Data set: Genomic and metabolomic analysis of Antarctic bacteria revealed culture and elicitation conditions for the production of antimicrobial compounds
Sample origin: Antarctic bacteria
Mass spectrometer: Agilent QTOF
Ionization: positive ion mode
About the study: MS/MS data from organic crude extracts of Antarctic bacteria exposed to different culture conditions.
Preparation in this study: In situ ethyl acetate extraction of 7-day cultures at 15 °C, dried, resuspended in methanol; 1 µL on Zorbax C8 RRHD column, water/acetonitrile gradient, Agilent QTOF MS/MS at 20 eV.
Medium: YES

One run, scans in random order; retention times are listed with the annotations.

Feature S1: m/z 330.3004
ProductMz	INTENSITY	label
57.068	999	C4H9+
87.043	941	C4H7O2+
51.022	322	C4H3+
70.067	297
55.053	285	C4H7+
143.085	233
201.056	206
123.118	184
78.039	158
119.054	138
61.008	134
174.102	124
55.931	118
88.077	111
65.984	94
119.042	85
94.062	75
68.051	73	C4H6N+
77.035	68
The ion is C19H40NO3+. Confidence 1.00. Retention time: 2.1 min.

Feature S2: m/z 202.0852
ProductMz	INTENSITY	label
51.023	999	C4H3+ (C8H9NO2 lost)
77.040	528	C6H5+ (C6H7NO2 lost)
65.038	399	C5H5+ (C7H7NO2 lost)
64.031	282
52.018	270	C3H2N+ (C9H10O2 lost)
63.022	231	C5H3+ (C7H9NO2 lost)
53.038	190	C4H5+ (C8H7NO2 lost)
115.053	153	C9H7+ (C3H5NO2 lost)
66.042	152
89.039	102	C7H5+ (C5H7NO2 lost)
102.034	99	C7H4N+ (C5H8O2 lost)
54.042	99
53.003	92	C3HO+ (C9H11NO lost)
103.054	82	C8H7+ (C4H5NO2 lost)
115.033	82
104.051	78
130.067	71
116.060	67
133.053	64
140.053	56
78.032	50	C5H4N+ (C7H8O2 lost)
52.030	49
117.059	44
55.933	43
90.036	36
142.061	36
78.045	35
87.024	32
81.044	27
103.040	24
75.023	20
Ion formula probably C12H12NO2+. Confidence 0.57. Retention time: 1.6 min.

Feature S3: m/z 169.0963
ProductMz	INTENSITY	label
70.064	999	C4H8N+ (C4H5NO2 lost)
53.039	280	C4H5+ (C4H8N2O2 lost)
68.011	236	C3H2NO+ (C5H11NO lost)
68.045	210
66.033	180	C4H4N+ (C4H9NO2 lost)
89.042	159
77.022	121
119.901	98
56.046	94
51.021	70
62.015	69
C8H13N2O2+; most likely C8H12N2O2 as [M+H]+. No structure assigned. Confidence 0.99. Retention time: 0.6 min.

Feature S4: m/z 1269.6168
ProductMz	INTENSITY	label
459.130	999
460.129	300
300.192	222
558.197	157
203.140	117	C9H19N2O3+
282.180	96
100.038	78	C4H6NO2+
376.094	59
132.099	56
431.136	55
449.142	53
197.125	50
169.101	47	C13H13+
70.066	46
187.103	42
559.194	40
530.197	39
399.260	38
461.128	37
86.097	36
531.200	33
153.099	31
350.108	31
301.196	31
124.113	30	C8H14N+
432.136	27
433.146	26
477.136	24
461.153	23
154.086	23	C8H12NO2+
387.138	22
185.125	22
283.178	21
[M+H]+ of C62H84N12O17. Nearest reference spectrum Actinomycin X2, Cc1c2oc3c(C)ccc(C(=O)NC4C(=O)NC(C(C)C)C(=O)N5CCCC5C(=O)N(C)CC(=O)N(C)C(C(C)C)C(=O)OC4C)c3nc-2c(C(=O)NC2C(=O)NC(C(C)C)C(=O)N3CC(=O)CC3C(=O)N(C)CC(=O)N(C)C(C(C)C)C(=O)OC2C)c(N)c1=O; the fit is partial, so an isomer is as likely. Retention time: 2.4 min.

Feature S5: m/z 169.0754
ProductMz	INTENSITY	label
63.022	999	C5H3+ (C6H6N2 lost)
89.038	784	C7H5+ (C4H4N2 lost)
65.037	440	C5H5+ (C6H4N2 lost)
115.055	289	C9H7+ (C2H2N2 lost)
113.039	288	C9H5+ (C2H4N2 lost)
114.045	274
88.031	183
62.013	169
51.022	157	C4H3+ (C7H6N2 lost)
90.041	153
74.013	133
140.051	130	C10H6N+ (CH3N lost)
64.025	125
50.014	117
141.051	93
75.022	87
78.046	75
79.041	72
54.032	65	C3H4N+ (C8H5N lost)
52.030	62
87.021	60
78.031	59
114.987	54
116.056	52
91.039	46
86.017	45
53.038	40	C4H5+ (C7H4N2 lost)
130.043	37
102.032	37
100.016	35
76.026	33
98.014	33
77.036	31
117.053	31
99.007	29
139.038	23
The ion is C11H9N2+. Confidence 1.00. Retention time: 1.0 min.

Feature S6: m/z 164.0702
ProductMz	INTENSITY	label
51.022	999	C4H3+ (C5H7NO2 lost)
61.007	356
50.014	305
65.037	212	C5H5+ (C4H5NO2 lost)
62.014	154
52.026	124
64.028	111
63.023	102	C5H3+ (C4H7NO2 lost)
53.037	99	C4H5+ (C5H5NO2 lost)
77.037	95	C6H5+ (C3H5NO2 lost)
53.000	92
74.013	76
89.037	74	C7H5+ (C2H5NO2 lost)
76.015	61
80.046	52
66.032	48	C4H4N+ (C5H6O2 lost)
114.045	44
88.016	34
76.998	34
87.011	26
89.018	23
The ion is C9H10NO2+. Confidence 1.00. Retention time: 1.6 min.

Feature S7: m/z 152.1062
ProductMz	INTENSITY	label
65.038	999	C5H5+ (C4H9NO lost)
51.022	705	C4H3+ (C5H11NO lost)
64.017	285	C4H2N+ (C5H12O lost)
50.014	247
74.014	244
67.017	197	C4H3O+ (C5H11N lost)
62.013	184
63.024	153	C5H3+ (C4H11NO lost)
89.033	131
115.056	124
75.023	106
103.050	86
78.044	78
126.047	69
77.040	69
86.012	48
C9H14NO+; most likely C9H13NO as [M+H]+. No structure assigned. Confidence 0.91. Retention time: 1.3 min.

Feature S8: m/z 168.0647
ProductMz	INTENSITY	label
51.023	999	C4H3+ (C4H7NO3 lost)
53.038	609	C4H5+ (C4H5NO3 lost)
63.022	531	C5H3+ (C3H7NO3 lost)
96.045	375	C5H6NO+ (C3H4O2 lost)
89.036	309
50.015	304
65.020	278
55.018	271	C3H3O+ (C5H7NO2 lost)
77.040	264
74.015	262
78.039	261
75.021	261
69.033	195	C4H5O+ (C4H5NO2 lost)
94.066	191	C6H8N+ (C2H2O3 lost)
91.052	167
68.995	162
85.012	162
140.045	160
102.040	159
54.034	150	C3H4N+ (C5H6O3 lost)
57.059	119
113.035	85
90.045	70
82.029	65	C4H4NO+ (C4H6O2 lost)
64.000	47
C8H10NO3+; most likely C8H9NO3 as [M+H]+. No structure assigned. Confidence 0.96. Retention time: 1.5 min.

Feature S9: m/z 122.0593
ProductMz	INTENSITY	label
51.022	999	C4H3+ (C3H5NO lost)
51.008	416
65.038	390	C5H5+ (C2H3NO lost)
50.014	357
76.018	316
56.931	290
54.030	232
53.015	140
66.035	95	C4H4N+ (C3H4O lost)
63.021	62	C5H3+ (C2H5NO lost)
55.017	60	C3H3O+ (C4H5N lost)
52.028	29
C7H8NO+; most likely C7H7NO as [M+H]+. No structure assigned. Confidence 0.91. Retention time: 1.4 min.
Ranked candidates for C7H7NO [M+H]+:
  Benzamide, NC(=O)c1ccccc1 (30%)
  4-Aminobenzaldehyde, Nc1ccc(C=O)cc1 (16%)
  Benzaldehyde oxime, ON=Cc1ccccc1 (10%)
  not listed (44%)

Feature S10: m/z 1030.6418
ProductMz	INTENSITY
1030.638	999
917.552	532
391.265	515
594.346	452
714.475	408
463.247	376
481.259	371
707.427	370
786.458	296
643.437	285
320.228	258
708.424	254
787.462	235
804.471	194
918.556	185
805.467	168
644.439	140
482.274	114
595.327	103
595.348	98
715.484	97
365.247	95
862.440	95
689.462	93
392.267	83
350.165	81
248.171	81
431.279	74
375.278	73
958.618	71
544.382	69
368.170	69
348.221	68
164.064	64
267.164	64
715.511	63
C51H89N7NaO13+; most likely C51H89N7O13 as [M+Na]+. No structure assigned. Confidence 0.75. Retention time: 2.7 min.
Ranked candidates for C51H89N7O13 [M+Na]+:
  CCC(C)C1NC(=O)C(CC(C)C)NC(=O)C(CC(=O)O)NC(=O)C(C(C)C)NC(=O)C(CC(C)C)NC(=O)C(CC(C)C)NC(=O)C(CCC(=O)O)NC(=O)CC(CCCCCCCC(C)C)OC1=O (10%)
  CCC(C)CCCCCCC1CC(=O)NC(CCC(=O)O)C(=O)NC(CC(C)C)C(=O)NC(CC(C)C)C(=O)NC(C(C)C)C(=O)NC(CC(=O)O)C(=O)NC(CC(C)C)C(=O)NC(C(C)CC)C(=O)O1 (4%)
  Surfactin A, CC(C)CCCCCCCC1CC(=O)NC(CCC(=O)O)C(=O)NC(CC(C)C)C(=O)NC(CC(C)C)C(=O)NC(C(C)C)C(=O)NC(CC(=O)O)C(=O)NC(CC(C)C)C(=O)NC(CC(C)C)C(=O)O1 (4%)
  not listed (82%)

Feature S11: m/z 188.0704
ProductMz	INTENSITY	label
51.023	999	C4H3+ (C7H7NO2 lost)
65.039	411	C5H5+ (C6H5NO2 lost)
77.037	270	C6H5+ (C5H5NO2 lost)
63.022	265	C5H3+ (C6H7NO2 lost)
53.002	213	C3HO+ (C8H9NO lost)
52.023	162
89.039	140	C7H5+ (C4H5NO2 lost)
64.031	132
53.037	103	C4H5+ (C7H5NO2 lost)
90.041	92
76.016	89
119.070	71
50.015	67
114.037	59
88.013	46
66.032	38
62.014	37
75.021	32
61.004	32
90.007	26
76.110	25
130.038	25
115.048	23
128.062	22
74.014	21
101.035	20
Ion formula probably C11H10NO2+. Confidence 0.69. Retention time: 1.6 min.

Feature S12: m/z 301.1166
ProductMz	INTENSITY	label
140.049	999	C10H6N+ (C6H11NO4 lost)
168.065	363	C8H10NO3+ (C8H7NO lost)
115.053	235	C9H7+ (C7H10N2O4 lost)
167.060	207	C11H7N2+ (C5H10O4 lost)
169.075	193	C11H9N2+ (C5H8O4 lost)
141.053	168
193.072	114
116.051	95
206.083	93
77.039	89	C6H5+
166.051	70	C8H8NO3+ (C8H9NO lost)
207.083	66
113.039	61	C9H5+ (C7H12N2O4 lost)
205.073	61
114.031	59
156.064	57	C7H10NO3+ (C9H7NO lost)
57.072	48
195.093	47
256.083	45
139.053	43	C11H7+ (C5H10N2O4 lost)
55.932	43
205.090	41
94.026	41
192.069	40
152.064	38
218.092	36
91.052	34
181.071	33
79.054	33
142.060	32
98.056	32
56.048	32
235.094	31
117.052	30
70.028	29
170.079	29
C16H17N2O4+; most likely C16H16N2O4 as [M+H]+. No structure assigned. Confidence 0.96. Retention time: 1.0 min.
Ranked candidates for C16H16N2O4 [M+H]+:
  3,4,5-trihydroxy-1-(9H-pyrido[3,4-b]indol-1-yl)pentan-1-one, O=C(CC(O)C(O)CO)c1nccc2c1[nH]c1ccccc12 (47%)
  O=C(c1nccc2c1[nH]c1ccccc12)C(O)CC(O)CO (in silico) (3%)
  not listed (50%)

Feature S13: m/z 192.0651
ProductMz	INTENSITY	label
51.023	999	C4H3+ (C6H7NO3 lost)
77.037	377	C6H5+ (C4H5NO3 lost)
54.033	224	C3H4N+ (C7H6O3 lost)
65.039	115	C5H5+ (C5H5NO3 lost)
53.036	79
90.043	65
52.027	55
94.063	51	C6H8N+ (C4H2O3 lost)
78.046	48
50.016	44
106.055	37
63.022	37
102.035	36
67.056	33
102.049	25
190.067	24
79.038	20
C10H10NO3+; most likely C10H9NO3 as [M+H]+. No structure assigned. Confidence 0.76. Retention time: 1.4 min.

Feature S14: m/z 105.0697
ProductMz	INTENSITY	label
50.015	999
51.022	617	C4H3+ (C4H6 lost)
61.007	102
77.035	66
59.995	66
74.017	57
52.025	47
63.021	44	C5H3+ (C3H6 lost)
The ion is C8H9+. Confidence 1.00. Retention time: 1.4 min.

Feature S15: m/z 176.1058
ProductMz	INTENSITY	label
65.038	999	C5H5+ (C6H9NO lost)
91.053	380	C7H7+ (C4H7NO lost)
63.022	255	C5H3+ (C6H11NO lost)
77.037	241
51.022	211	C4H3+ (C7H11NO lost)
50.013	165
53.036	108
66.040	94
117.054	89
89.036	81
76.024	64
62.013	57
92.054	51
115.055	50	C9H7+ (C2H7NO lost)
59.993	34
146.076	28
The ion is C11H14NO+. Another ion of the same compound would help confirm this. Confidence 0.92. Retention time: 1.5 min.

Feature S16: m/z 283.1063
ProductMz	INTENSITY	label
140.049	999	C10H6N+ (C6H9NO3 lost)
115.052	450
205.076	252	C14H9N2+ (C2H6O3 lost)
167.058	201
113.036	195
141.052	150
206.084	122
116.054	118
195.094	98
166.050	96	C8H8NO3+ (C8H7N lost)
65.038	92	C5H5+
168.065	91	C8H10NO3+ (C8H5N lost)
181.072	84
114.030	76
192.064	72	C10H10NO3+ (C6H5N lost)
219.080	67
169.072	62
207.084	59
84.077	55
103.051	55	C3H7N2O2+ (C13H8O lost)
87.021	48
90.044	46
182.081	40
87.000	39
130.064	37
221.069	37
217.073	36
75.023	35
63.024	34
152.063	34
67.053	33
207.097	33
77.039	32
66.032	31
128.046	30
154.066	30
C16H15N2O3+; most likely C16H14N2O3 as [M+H]+. No structure assigned. Confidence 0.93. Retention time: 1.1 min.
Ranked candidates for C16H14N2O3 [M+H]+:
  COC(=O)CCC(=O)c1nccc2c1[nH]c1ccccc12 (in silico) (6%)
  O=C(O)CCCC(=O)c1nccc2c1[nH]c1ccccc12 (in silico) (4%)
  not listed (90%)

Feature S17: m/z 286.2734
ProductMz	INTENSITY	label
70.065	999	C4H8N+
57.070	690	C4H9+
58.064	544	C3H8N+
59.070	501
55.042	425
140.053	386
56.048	375	C3H6N+
155.044	306
159.060	263
77.037	243	C6H5+
96.079	232
68.048	231	C4H6N+
111.008	225
132.088	205
55.053	200	C4H7+
230.084	179
105.065	166
91.050	136
119.088	129
107.069	124
145.086	79
95.087	76
143.077	70
61.009	47
154.075	28
170.053	22
The ion is C17H36NO2+. Confidence 0.99. Retention time: 2.1 min.

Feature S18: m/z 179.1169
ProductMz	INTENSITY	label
53.039	999	C4H5+ (C6H10N2O lost)
65.037	575	C5H5+ (C5H10N2O lost)
80.048	568	C5H6N+ (C5H9NO lost)
51.022	492	C4H3+ (C6H12N2O lost)
66.043	188
67.042	188
105.043	183	C6H5N2+ (C4H10O lost)
92.033	181
66.018	173
54.032	155
77.037	152	C6H5+ (C4H10N2O lost)
52.027	143
66.033	134	C4H4N+ (C6H11NO lost)
150.042	129
92.046	127
52.017	125	C3H2N+ (C7H13NO lost)
99.020	117
126.043	76
107.058	74
65.010	68
68.995	58
78.032	54
81.052	51
50.012	39
118.060	25
The ion is C10H15N2O+. Confidence 0.97. Retention time: 1.8 min.
